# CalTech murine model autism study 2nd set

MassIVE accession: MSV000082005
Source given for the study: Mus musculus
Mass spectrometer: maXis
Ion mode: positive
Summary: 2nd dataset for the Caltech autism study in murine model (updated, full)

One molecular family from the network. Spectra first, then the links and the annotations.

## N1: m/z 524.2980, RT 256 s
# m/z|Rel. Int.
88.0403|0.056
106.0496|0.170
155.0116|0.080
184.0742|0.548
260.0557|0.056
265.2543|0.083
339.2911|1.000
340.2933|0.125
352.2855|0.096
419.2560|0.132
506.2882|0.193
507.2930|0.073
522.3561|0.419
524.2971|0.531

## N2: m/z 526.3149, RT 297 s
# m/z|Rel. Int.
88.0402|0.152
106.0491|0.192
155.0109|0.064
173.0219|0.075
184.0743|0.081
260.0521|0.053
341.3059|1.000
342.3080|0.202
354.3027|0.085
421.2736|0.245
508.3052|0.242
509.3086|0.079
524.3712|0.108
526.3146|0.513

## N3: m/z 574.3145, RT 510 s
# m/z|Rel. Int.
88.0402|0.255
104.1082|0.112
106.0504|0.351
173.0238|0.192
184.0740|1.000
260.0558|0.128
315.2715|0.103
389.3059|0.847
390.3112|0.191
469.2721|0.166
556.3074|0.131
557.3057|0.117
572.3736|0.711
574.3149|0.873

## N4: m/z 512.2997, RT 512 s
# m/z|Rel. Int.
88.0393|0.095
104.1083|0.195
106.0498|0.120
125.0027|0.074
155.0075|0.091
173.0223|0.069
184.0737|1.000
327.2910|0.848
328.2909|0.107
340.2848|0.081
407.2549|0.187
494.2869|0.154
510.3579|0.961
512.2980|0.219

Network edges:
N2 vs N1: delta m/z 2.0170, +H2
N1 vs N4: delta m/z 11.9983, +C
N3 vs N1: delta m/z 50.0165, +C4H2

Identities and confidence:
N1: Likely formula C24H46NO9P ([M+H]+, ion C24H47NO9P+). Likely class: Glycerophospholipids.
N2: Ion formula C24H49NO9P+; adduct and structure open. Likely class: Glycerophospholipids.
N4: [M+H]+ of LPS 17:0, C23H46NO9P. Estimated probability 0.90.
N3: [M+H]+ of LPS 22:4, C28H48NO9P. Estimated probability 0.93.
